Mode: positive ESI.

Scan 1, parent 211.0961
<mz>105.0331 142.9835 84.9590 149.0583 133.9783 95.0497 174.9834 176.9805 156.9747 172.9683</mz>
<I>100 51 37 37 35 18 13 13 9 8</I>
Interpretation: Likely formula C11H14O4 ([M+H]+, ion C11H15O4+). Likely class: Benzene and substituted derivatives. Confidence 0.98. RT 1.9 min.
Structure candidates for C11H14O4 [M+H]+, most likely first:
- 2-(2-Hydroxyethoxy)ethyl benzoate, O=C(OCCOCCO)c1ccccc1: 0.61
- other: 0.39

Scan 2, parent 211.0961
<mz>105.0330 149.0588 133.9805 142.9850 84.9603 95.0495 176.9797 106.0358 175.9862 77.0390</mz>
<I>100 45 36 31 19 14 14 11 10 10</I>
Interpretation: Likely formula C11H14O4 ([M+H]+, ion C11H15O4+). Likely class: Benzene and substituted derivatives. Confidence 0.98. RT 1.2 min.
Structure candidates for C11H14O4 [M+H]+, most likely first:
- 2-(2-Hydroxyethoxy)ethyl benzoate, O=C(OCCOCCO)c1ccccc1: 0.61
- other: 0.39

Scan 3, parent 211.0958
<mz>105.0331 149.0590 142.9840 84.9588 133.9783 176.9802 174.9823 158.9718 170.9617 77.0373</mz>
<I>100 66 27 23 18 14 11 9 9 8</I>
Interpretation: Likely formula C11H14O4 ([M+H]+, ion C11H15O4+). Likely class: Benzene and substituted derivatives. Confidence 0.98. RT 0.2 min.
Structure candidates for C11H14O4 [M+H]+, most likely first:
- 2-(2-Hydroxyethoxy)ethyl benzoate, O=C(OCCOCCO)c1ccccc1: 0.61
- other: 0.39

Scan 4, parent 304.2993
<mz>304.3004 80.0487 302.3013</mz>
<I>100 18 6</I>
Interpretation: [M]+ of C21H38N: Cetylpyridinium, CCCCCCCCCCCCCCCC[n+]1ccccc1, or an isomer much like it. Confidence 0.93. RT 11.6 min.
Structure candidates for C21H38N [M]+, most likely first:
- Cetylpyridinium, CCCCCCCCCCCCCCCC[n+]1ccccc1: 0.93
- other: 0.07

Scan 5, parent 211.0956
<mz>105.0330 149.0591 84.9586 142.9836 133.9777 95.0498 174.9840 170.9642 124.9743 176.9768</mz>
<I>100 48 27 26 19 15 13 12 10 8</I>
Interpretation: Likely formula C11H14O4 ([M+H]+, ion C11H15O4+). Likely class: Benzene and substituted derivatives. Confidence 0.98. RT 0.5 min.
Structure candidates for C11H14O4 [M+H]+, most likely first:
- 2-(2-Hydroxyethoxy)ethyl benzoate, O=C(OCCOCCO)c1ccccc1: 0.61
- other: 0.39

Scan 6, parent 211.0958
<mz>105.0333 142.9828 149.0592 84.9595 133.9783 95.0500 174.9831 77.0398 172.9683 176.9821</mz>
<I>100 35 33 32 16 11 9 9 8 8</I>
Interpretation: Likely formula C11H14O4 ([M+H]+, ion C11H15O4+). Likely class: Benzene and substituted derivatives. Confidence 0.98. RT 0.2 min.
Structure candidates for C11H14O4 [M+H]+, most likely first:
- 2-(2-Hydroxyethoxy)ethyl benzoate, O=C(OCCOCCO)c1ccccc1: 0.61
- other: 0.39

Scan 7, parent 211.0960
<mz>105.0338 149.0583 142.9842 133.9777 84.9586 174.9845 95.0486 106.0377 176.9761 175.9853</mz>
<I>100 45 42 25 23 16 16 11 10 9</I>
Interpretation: Likely formula C11H14O4 ([M+H]+, ion C11H15O4+). Likely class: Benzene and substituted derivatives. Confidence 0.98. RT 0.7 min.
Structure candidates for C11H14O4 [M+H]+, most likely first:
- 2-(2-Hydroxyethoxy)ethyl benzoate, O=C(OCCOCCO)c1ccccc1: 0.61
- other: 0.39

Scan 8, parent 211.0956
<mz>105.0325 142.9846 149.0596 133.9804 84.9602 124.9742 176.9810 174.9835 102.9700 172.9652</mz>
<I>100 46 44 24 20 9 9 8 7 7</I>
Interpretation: Likely formula C11H14O4 ([M+H]+, ion C11H15O4+). Likely class: Benzene and substituted derivatives. Confidence 0.98. RT 0.8 min.
Structure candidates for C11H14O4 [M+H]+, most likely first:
- 2-(2-Hydroxyethoxy)ethyl benzoate, O=C(OCCOCCO)c1ccccc1: 0.61
- other: 0.39

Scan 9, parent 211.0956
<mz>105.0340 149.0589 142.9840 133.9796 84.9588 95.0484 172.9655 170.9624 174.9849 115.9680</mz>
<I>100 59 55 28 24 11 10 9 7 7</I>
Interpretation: Likely formula C11H14O4 ([M+H]+, ion C11H15O4+). Likely class: Benzene and substituted derivatives. Confidence 0.98. RT 1.3 min.
Structure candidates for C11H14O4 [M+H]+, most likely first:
- 2-(2-Hydroxyethoxy)ethyl benzoate, O=C(OCCOCCO)c1ccccc1: 0.61
- other: 0.39

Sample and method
Acquired on: maXis
Study design: Human fecal metabolomics study related to diabetes, with MZmine processed outputs.
This injection: run type: blank; method: maXis instrument, LC-MS
Data set: SEED Grants B0016 - - Fecal MZmine Outputs ONLY
